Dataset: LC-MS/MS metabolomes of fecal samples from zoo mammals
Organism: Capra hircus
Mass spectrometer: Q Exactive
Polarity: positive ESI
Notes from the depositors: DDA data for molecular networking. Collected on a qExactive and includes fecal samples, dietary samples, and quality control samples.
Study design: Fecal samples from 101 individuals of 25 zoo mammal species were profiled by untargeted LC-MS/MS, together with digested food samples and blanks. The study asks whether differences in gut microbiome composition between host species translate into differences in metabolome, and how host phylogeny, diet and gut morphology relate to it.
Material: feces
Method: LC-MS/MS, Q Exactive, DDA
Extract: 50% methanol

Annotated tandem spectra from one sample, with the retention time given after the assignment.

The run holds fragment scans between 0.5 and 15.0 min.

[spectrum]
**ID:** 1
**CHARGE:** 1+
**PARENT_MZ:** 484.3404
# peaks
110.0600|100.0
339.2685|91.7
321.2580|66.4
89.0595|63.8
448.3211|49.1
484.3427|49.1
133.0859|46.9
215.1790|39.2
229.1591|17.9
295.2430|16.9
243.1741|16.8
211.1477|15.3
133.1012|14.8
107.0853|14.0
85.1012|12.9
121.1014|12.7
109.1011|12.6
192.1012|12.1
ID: Likely formula C30H45NO4 ([M+H]+, ion C30H46NO4+). Likely class: Steroids and steroid derivatives. It comes off at 7.4 min.
Peaks: 484.3427 precursor | 448.3211 C30H42NO2+ (loss of 2 H2O) | 339.2685 C24H35O+ | 321.2580 C24H33+ | 295.2430 C22H31+ | 243.1741 C17H23O+ | 229.1591 C16H21O+ | 215.1790 C16H23+ | 211.1477 C16H19+ | 192.1012 C11H14NO2+ | 133.1012 C10H13+ | 121.1014 C9H13+ | 110.0600 C6H8NO+ | 109.1011 C8H13+ | 107.0853 C8H11+ | 85.1012 C6H13+

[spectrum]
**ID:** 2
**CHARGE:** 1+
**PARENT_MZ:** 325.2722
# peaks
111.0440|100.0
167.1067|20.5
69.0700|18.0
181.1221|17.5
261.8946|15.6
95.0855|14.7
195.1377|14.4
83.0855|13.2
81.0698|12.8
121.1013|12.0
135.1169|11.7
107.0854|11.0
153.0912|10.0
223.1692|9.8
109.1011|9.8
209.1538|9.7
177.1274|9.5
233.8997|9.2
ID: Likely formula C20H36O3 ([M+H]+, ion C20H37O3+). It comes off at 7.4 min.
Peaks: 223.1692 C14H23O2+ | 209.1538 C13H21O2+ | 195.1377 C12H19O2+ | 181.1221 C11H17O2+ | 177.1274 C12H17O+ | 167.1067 C10H15O2+ | 153.0912 C9H13O2+ | 135.1169 C10H15+ | 121.1013 C9H13+ | 111.0440 C6H7O2+ | 109.1011 C8H13+ | 107.0854 C8H11+ | 95.0855 C7H11+ | 83.0855 C6H11+ | 81.0698 C6H9+ | 69.0700 C5H9+

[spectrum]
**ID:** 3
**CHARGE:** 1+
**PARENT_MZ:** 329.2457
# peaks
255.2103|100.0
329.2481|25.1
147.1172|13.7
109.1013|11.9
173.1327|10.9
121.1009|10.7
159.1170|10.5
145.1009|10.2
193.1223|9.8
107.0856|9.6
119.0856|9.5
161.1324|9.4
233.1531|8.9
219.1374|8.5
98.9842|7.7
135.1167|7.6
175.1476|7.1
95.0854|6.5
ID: The ion is C22H33O2+. Likely class: Steroids and steroid derivatives. It comes off at 6.6 min.
Peaks: 329.2481 precursor | 255.2103 C19H27+ (loss of C3H6O2) | 233.1531 C15H21O2+ (loss of C7H12) | 219.1374 C14H19O2+ | 193.1223 C12H17O2+ | 175.1476 C13H19+ | 173.1327 C13H17+ | 161.1324 C12H17+ | 159.1170 C12H15+ | 147.1172 C11H15+ | 145.1009 C11H13+ | 135.1167 C10H15+ | 121.1009 C9H13+ | 119.0856 C9H11+ | 109.1013 C8H13+ | 107.0856 C8H11+ | 95.0854 C7H11+

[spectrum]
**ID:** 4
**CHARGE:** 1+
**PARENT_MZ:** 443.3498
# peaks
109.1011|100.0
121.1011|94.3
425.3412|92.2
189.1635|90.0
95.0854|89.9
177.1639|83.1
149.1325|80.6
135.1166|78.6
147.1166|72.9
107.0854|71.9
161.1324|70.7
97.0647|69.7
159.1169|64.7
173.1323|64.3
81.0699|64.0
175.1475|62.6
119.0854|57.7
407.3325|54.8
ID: Likely formula C29H46O3 ([M+H]+, ion C29H47O3+). It comes off at 7.2 min.
Peaks: 425.3412 C29H45O2+ (loss of H2O) | 189.1635 C14H21+ | 177.1639 C13H21+ | 175.1475 C13H19+ | 173.1323 C13H17+ | 161.1324 C12H17+ | 159.1169 C12H15+ | 149.1325 C11H17+ | 147.1166 C11H15+ | 135.1166 C10H15+ | 121.1011 C9H13+ | 119.0854 C9H11+ | 109.1011 C8H13+ | 107.0854 C8H11+ | 97.0647 C6H9O+ | 95.0854 C7H11+ | 81.0699 C6H9+

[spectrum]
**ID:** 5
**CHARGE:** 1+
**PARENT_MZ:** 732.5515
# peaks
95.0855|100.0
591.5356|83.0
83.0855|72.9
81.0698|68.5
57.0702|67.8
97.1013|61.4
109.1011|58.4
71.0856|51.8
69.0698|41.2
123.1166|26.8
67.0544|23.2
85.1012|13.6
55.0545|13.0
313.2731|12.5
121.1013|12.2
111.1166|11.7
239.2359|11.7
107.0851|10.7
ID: The ion is C40H79NO8P+. Likely class: Glycerophospholipids. It comes off at 7.7 min.
Peaks: 591.5356 C38H71O4+ | 313.2731 C19H37O3+ | 239.2359 C16H31O+ | 123.1166 C9H15+ | 121.1013 C9H13+ | 111.1166 C8H15+ | 109.1011 C8H13+ | 107.0851 C8H11+ | 97.1013 C7H13+ | 95.0855 C7H11+ | 85.1012 C6H13+ | 83.0855 C6H11+ | 81.0698 C6H9+ | 71.0856 C5H11+ | 69.0698 C5H9+ | 67.0544 C5H7+ | 57.0702 C4H9+ | 55.0545 C4H7+

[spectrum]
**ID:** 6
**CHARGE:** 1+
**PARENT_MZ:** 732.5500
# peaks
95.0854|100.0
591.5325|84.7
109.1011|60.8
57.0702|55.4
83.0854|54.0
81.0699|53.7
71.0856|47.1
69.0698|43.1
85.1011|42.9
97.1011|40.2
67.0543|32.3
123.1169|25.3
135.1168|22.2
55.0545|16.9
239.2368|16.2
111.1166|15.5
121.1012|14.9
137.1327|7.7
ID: Lipid: PE 35:1 (C40H78NO8P, [M+H]+). Sum composition; the individual chains are not resolved. It comes off at 8.2 min.
Peaks: 591.5325 C38H71O4+ | 239.2368 C16H31O+ | 137.1327 C10H17+ | 135.1168 C10H15+ | 123.1169 C9H15+ | 121.1012 C9H13+ | 111.1166 C8H15+ | 109.1011 C8H13+ | 97.1011 C7H13+ | 95.0854 C7H11+ | 85.1011 C6H13+ | 83.0854 C6H11+ | 81.0699 C6H9+ | 71.0856 C5H11+ | 69.0698 C5H9+ | 67.0543 C5H7+ | 57.0702 C4H9+ | 55.0545 C4H7+

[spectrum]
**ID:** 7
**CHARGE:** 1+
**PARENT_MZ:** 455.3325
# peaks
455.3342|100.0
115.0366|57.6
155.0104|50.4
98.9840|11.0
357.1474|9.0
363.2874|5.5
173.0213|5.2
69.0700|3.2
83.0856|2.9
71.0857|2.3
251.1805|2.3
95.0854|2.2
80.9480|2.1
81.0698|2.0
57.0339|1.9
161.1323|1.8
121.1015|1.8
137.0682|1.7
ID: Likely formula C24H48O6 ([M+Na]+, ion C24H48NaO6+). It comes off at 7.9 min.
Peaks: 455.3342 precursor | 363.2874 C21H40NaO3+ (loss of C3H8O3) | 115.0366 C3H8NaO3+ | 83.0856 C6H11+ | 69.0700 C5H9+

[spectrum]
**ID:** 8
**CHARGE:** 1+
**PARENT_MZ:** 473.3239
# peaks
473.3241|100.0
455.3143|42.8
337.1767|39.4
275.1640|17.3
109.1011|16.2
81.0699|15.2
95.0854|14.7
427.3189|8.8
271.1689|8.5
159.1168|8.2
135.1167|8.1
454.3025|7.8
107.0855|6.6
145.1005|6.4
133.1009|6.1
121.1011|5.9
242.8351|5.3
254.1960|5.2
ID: The ion is C29H45O5+. It comes off at 6.5 min.
Peaks: 473.3241 precursor | 455.3143 C29H43O4+ (loss of H2O) | 427.3189 C28H43O3+ (loss of CH2O2) | 275.1640 C17H23O3+ | 271.1689 C18H23O2+ | 159.1168 C12H15+ | 145.1005 C11H13+ | 135.1167 C10H15+ | 133.1009 C10H13+ | 121.1011 C9H13+ | 109.1011 C8H13+ | 107.0855 C8H11+ | 95.0854 C7H11+ | 81.0699 C6H9+

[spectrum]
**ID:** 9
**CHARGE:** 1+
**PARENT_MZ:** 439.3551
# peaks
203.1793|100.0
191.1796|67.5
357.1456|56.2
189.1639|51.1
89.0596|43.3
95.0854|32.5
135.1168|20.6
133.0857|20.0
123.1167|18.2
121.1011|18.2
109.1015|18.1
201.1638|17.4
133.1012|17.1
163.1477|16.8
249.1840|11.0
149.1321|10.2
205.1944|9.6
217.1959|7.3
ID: The ion is C30H47O2+. It comes off at 8.5 min.
Possible structures (probability): Oleanolic acid, CC1(C)CCC2(C(=O)O)CCC3(C)C(=CCC4C5(C)CCC(O)C(C)(C)C5CCC43C)C2C1 as [M+H-H2O]+ (0.17) | CC(C)C1=C2CCC3(C)C(CCC4C5C6OC(=O)C5(CCC6(C)C)CCC43C)C2(C)CC1 as [M+H]+ (0.06) | Ursolic acid (Malol), CC1CC(C(=O)O)C2CCC3(C)C(=CCC4C5(C)CCC(O)C(C)(C)C5CCC43C)C2C1C as [M+H-H2O]+ (0.05) | CC1(C)CCC2(C(=O)O)CCC3(C)C(=CCC4C5(C)CC=CC(C)(C)C5CCC43C)C2C1 as [M+H]+ (0.04) | Dulcioic acid, CC1C(C(=O)O)CCC2(C)CCC3(C)C(=CCC4C5(C)CCC(O)C(C)(C)C5CCC43C)C12 as [M+H-H2O]+ (0.04) | not listed (0.64)
Peaks: 249.1840 C16H25O2+ | 217.1959 C16H25+ | 205.1944 C15H25+ | 203.1793 C15H23+ | 201.1638 C15H21+ | 191.1796 C14H23+ | 189.1639 C14H21+ | 163.1477 C12H19+ | 149.1321 C11H17+ | 135.1168 C10H15+ | 133.1012 C10H13+ | 123.1167 C9H15+ | 121.1011 C9H13+ | 109.1015 C8H13+ | 95.0854 C7H11+

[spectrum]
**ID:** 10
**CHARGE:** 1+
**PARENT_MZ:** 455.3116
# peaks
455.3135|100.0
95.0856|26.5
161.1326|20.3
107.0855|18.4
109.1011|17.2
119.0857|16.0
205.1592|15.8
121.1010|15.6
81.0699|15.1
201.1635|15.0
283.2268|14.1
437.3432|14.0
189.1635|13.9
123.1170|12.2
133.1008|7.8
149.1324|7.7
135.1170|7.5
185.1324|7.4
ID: The ion is C29H43O4+. It comes off at 6.6 min.
Peaks: 455.3135 precursor | 283.2268 C17H31O3+ | 205.1592 C14H21O+ | 201.1635 C15H21+ | 189.1635 C14H21+ | 185.1324 C14H17+ | 161.1326 C12H17+ | 149.1324 C11H17+ | 135.1170 C10H15+ | 133.1008 C10H13+ | 123.1170 C9H15+ | 121.1010 C9H13+ | 119.0857 C9H11+ | 109.1011 C8H13+ | 107.0855 C8H11+ | 95.0856 C7H11+ | 81.0699 C6H9+

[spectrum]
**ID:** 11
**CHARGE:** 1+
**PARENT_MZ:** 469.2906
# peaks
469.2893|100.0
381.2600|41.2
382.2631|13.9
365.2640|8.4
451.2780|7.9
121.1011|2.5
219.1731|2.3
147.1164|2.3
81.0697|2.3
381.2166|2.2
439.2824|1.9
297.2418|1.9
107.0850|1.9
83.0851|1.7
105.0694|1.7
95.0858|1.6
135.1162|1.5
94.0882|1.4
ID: The ion is C27H42NaO5+. Another ion of the same compound would help confirm this. It comes off at 6.6 min.
Peaks: 469.2893 precursor | 439.2824 C26H40NaO4+ (loss of CH2O) | 381.2600 C20H38NaO5+ (loss of C7H4) | 297.2418 C18H33O3+ | 147.1164 C11H15+ | 121.1011 C9H13+ | 107.0850 C8H11+ | 105.0694 C8H9+ | 83.0851 C6H11+ | 81.0697 C6H9+

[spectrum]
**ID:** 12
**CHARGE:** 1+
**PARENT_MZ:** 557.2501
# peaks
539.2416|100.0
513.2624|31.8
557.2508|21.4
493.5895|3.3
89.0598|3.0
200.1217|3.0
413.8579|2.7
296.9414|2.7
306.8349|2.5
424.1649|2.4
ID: Level 4: C34H36O7 | [M+H]+. It comes off at 9.1 min.
Peaks: 557.2508 precursor | 539.2416 C34H35O6+ (loss of H2O) | 513.2624 C33H37O5+ (loss of CO2)

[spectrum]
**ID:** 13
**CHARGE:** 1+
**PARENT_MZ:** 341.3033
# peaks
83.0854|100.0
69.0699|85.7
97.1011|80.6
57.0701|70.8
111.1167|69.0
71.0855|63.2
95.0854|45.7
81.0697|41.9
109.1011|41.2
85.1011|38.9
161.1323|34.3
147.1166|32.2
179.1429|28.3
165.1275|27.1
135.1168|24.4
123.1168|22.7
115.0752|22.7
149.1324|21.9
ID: Level 3: related to the [M+H]+ ion of Methyl 12-hydroxyoctadecanoate, CCCCCCC(O)CCCCCCCCCCC(=O)OC, with +C2H2 (+26.0157 Da). Ion C21H41O3+, neutral C21H40O3. Most simply C2H2 more (two carbons and a double bond), position undetermined. The formula is firmer than the structure. It comes off at 8.0 min.
Peaks: 179.1429 C12H19O+ | 165.1275 C11H17O+ | 161.1323 C12H17+ | 149.1324 C11H17+ | 147.1166 C11H15+ | 135.1168 C10H15+ | 123.1168 C9H15+ | 115.0752 C6H11O2+ | 111.1167 C8H15+ | 109.1011 C8H13+ | 97.1011 C7H13+ | 95.0854 C7H11+ | 85.1011 C6H13+ | 83.0854 C6H11+ | 81.0697 C6H9+ | 71.0855 C5H11+ | 69.0699 C5H9+ | 57.0701 C4H9+

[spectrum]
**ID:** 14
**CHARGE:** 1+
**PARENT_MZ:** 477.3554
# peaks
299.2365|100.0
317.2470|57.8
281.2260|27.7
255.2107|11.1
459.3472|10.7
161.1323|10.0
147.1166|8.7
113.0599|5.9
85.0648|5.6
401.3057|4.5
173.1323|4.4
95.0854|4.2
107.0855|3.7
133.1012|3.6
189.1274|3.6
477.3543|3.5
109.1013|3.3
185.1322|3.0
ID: The ion is C29H49O5+. It comes off at 7.0 min.
Peaks: 477.3543 precursor | 459.3472 C29H47O4+ (loss of H2O) | 401.3057 C26H41O3+ (loss of C3H8O2) | 317.2470 C21H33O2+ | 299.2365 C21H31O+ | 255.2107 C19H27+ | 173.1323 C13H17+ | 161.1323 C12H17+ | 147.1166 C11H15+ | 113.0599 C6H9O2+ | 95.0854 C7H11+ | 85.0648 C5H9O+

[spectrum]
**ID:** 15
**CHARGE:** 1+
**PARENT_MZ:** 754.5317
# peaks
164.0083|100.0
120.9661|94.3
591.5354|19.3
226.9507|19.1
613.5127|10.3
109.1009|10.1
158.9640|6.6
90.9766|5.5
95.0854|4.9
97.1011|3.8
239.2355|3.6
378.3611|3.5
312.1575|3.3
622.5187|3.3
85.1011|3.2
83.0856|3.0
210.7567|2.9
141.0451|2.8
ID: Likely formula C40H78NO8P ([M+Na]+, ion C40H78NNaO8P+). It comes off at 11.9 min.
Peaks: 591.5354 C38H71O4+ | 164.0083 C2H8NNaO4P+ | 109.1009 C8H13+ | 95.0854 C7H11+

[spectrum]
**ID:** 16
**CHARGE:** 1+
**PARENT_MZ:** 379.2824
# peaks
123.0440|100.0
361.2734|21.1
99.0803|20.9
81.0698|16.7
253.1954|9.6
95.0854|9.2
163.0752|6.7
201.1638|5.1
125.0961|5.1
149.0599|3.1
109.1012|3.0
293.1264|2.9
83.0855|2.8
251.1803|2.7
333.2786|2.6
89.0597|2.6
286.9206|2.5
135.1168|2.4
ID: The ion is C23H39O4+. It comes off at 7.5 min.
Peaks: 361.2734 C23H37O3+ (loss of H2O) | 201.1638 C15H21+ | 163.0752 C10H11O2+ | 125.0961 C8H13O+ | 123.0440 C7H7O2+ | 99.0803 C6H11O+ | 95.0854 C7H11+ | 81.0698 C6H9+

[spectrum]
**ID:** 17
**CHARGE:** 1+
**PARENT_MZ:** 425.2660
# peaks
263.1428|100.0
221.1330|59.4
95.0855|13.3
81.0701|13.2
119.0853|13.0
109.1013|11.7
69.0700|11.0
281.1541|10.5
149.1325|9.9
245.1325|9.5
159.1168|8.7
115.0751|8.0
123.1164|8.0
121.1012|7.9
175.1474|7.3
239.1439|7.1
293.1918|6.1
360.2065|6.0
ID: The ion is C27H37O4+. It comes off at 7.7 min.
Peaks: 281.1541 C19H21O2+ | 263.1428 C19H19O+ | 239.1439 C17H19O+ | 221.1330 C17H17+ | 175.1474 C13H19+ | 159.1168 C12H15+ | 149.1325 C11H17+ | 123.1164 C9H15+ | 121.1012 C9H13+ | 119.0853 C9H11+ | 115.0751 C6H11O2+ | 109.1013 C8H13+ | 95.0855 C7H11+ | 81.0701 C6H9+ | 69.0700 C5H9+

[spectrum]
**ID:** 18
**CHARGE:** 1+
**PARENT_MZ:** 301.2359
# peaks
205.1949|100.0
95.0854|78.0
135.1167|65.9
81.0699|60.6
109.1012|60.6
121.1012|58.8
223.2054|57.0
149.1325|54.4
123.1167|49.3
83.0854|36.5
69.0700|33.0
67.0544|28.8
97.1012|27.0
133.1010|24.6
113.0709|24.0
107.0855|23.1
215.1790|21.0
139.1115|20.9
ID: Likely formula C17H32O4 ([M+H]+, ion C17H33O4+). It comes off at 7.7 min.
Peaks: 223.2054 C15H27O+ (loss of C2H6O3) | 215.1790 C16H23+ (loss of CH10O4) | 205.1949 C15H25+ (loss of C2H8O4) | 149.1325 C11H17+ | 139.1115 C9H15O+ | 135.1167 C10H15+ | 133.1010 C10H13+ | 123.1167 C9H15+ | 121.1012 C9H13+ | 109.1012 C8H13+ | 107.0855 C8H11+ | 97.1012 C7H13+ | 95.0854 C7H11+ | 83.0854 C6H11+ | 81.0699 C6H9+ | 69.0700 C5H9+ | 67.0544 C5H7+

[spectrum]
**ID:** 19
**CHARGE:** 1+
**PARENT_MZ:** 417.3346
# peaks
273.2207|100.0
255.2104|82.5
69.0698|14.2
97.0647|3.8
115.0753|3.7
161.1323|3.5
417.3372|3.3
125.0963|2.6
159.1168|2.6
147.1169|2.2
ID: Tigogenin, C27H44O3, [M+H]+, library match (level 2). SMILES CC1CCC2(OC1)OC1CC3C4CCC5CC(O)CCC5(C)C4CCC3(C)C1C2C. Class: Prenol lipids. It comes off at 9.9 min.
Peaks: 417.3372 precursor | 273.2207 C19H29O+ | 255.2104 C19H27+ | 161.1323 C12H17+ | 159.1168 C12H15+ | 147.1169 C11H15+ | 125.0963 C8H13O+ | 115.0753 C6H11O2+ | 97.0647 C6H9O+ | 69.0698 C5H9+

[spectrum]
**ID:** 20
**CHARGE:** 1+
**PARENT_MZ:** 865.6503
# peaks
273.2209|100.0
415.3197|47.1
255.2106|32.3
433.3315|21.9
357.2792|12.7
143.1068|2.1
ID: The ion is C54H89O8+. It comes off at 7.7 min.
Peaks: 433.3315 C27H45O4+ | 415.3197 C27H43O3+ | 357.2792 C24H37O2+ | 273.2209 C19H29O+ | 255.2106 C19H27+

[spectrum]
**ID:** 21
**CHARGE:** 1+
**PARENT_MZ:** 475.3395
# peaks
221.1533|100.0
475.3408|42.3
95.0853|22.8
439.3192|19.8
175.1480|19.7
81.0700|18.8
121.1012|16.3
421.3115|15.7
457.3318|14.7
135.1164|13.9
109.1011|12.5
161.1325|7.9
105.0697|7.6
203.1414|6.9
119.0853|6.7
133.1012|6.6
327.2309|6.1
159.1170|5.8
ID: The ion is C29H47O5+. It comes off at 6.8 min.
Peaks: 475.3408 precursor | 457.3318 C29H45O4+ (loss of H2O) | 439.3192 C29H43O3+ (loss of 2 H2O) | 421.3115 C29H41O2+ (loss of 3 H2O) | 327.2309 C22H31O2+ | 221.1533 C14H21O2+ | 175.1480 C13H19+ | 161.1325 C12H17+ | 159.1170 C12H15+ | 135.1164 C10H15+ | 133.1012 C10H13+ | 121.1012 C9H13+ | 119.0853 C9H11+ | 109.1011 C8H13+ | 105.0697 C8H9+ | 95.0853 C7H11+ | 81.0700 C6H9+

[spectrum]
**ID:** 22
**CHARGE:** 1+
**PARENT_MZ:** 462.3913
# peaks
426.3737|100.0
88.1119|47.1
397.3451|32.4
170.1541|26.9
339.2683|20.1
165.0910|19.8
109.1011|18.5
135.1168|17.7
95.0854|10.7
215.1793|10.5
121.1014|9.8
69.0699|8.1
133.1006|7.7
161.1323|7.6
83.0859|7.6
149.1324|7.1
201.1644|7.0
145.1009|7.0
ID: Likely formula C29H51NO3 ([M+H]+, ion C29H52NO3+). Likely class: Steroids and steroid derivatives. It comes off at 7.6 min.
Peaks: 426.3737 C29H48NO+ (loss of 2 H2O) | 397.3451 C28H45O+ (loss of CH7NO2) | 215.1793 C16H23+ | 201.1644 C15H21+ | 170.1541 C10H20NO+ | 165.0910 C10H13O2+ | 161.1323 C12H17+ | 149.1324 C11H17+ | 145.1009 C11H13+ | 135.1168 C10H15+ | 133.1006 C10H13+ | 121.1014 C9H13+ | 109.1011 C8H13+ | 95.0854 C7H11+ | 88.1119 C5H14N+ | 83.0859 C6H11+ | 69.0699 C5H9+

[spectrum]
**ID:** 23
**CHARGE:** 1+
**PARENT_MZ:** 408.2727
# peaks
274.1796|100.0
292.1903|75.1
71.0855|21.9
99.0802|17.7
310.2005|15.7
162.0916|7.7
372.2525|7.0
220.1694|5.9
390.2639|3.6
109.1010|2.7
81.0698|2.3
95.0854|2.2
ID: Likely formula C23H37NO5 ([M+H]+, ion C23H38NO5+). It comes off at 6.8 min.
Peaks: 372.2525 C23H34NO3+ (loss of 2 H2O) | 310.2005 C17H28NO4+ (loss of C6H10O) | 292.1903 C17H26NO3+ | 274.1796 C17H24NO2+ | 220.1694 C14H22NO+ | 162.0916 C10H12NO+ | 99.0802 C6H11O+ | 71.0855 C5H11+

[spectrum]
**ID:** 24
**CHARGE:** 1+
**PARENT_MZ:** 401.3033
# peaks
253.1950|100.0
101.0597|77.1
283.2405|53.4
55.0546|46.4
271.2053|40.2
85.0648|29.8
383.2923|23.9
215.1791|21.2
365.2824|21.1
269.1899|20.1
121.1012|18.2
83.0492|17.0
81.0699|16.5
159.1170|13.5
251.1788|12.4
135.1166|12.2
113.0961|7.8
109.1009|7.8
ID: The ion is C26H41O3+. Likely class: Steroids and steroid derivatives. It comes off at 7.9 min.
Peaks: 365.2824 C26H37O+ (loss of 2 H2O) | 283.2405 C21H31+ | 271.2053 C19H27O+ | 269.1899 C19H25O+ | 253.1950 C19H25+ | 215.1791 C16H23+ | 159.1170 C12H15+ | 135.1166 C10H15+ | 121.1012 C9H13+ | 113.0961 C7H13O+ | 109.1009 C8H13+ | 101.0597 C5H9O2+ | 85.0648 C5H9O+ | 83.0492 C5H7O+ | 81.0699 C6H9+ | 55.0546 C4H7+
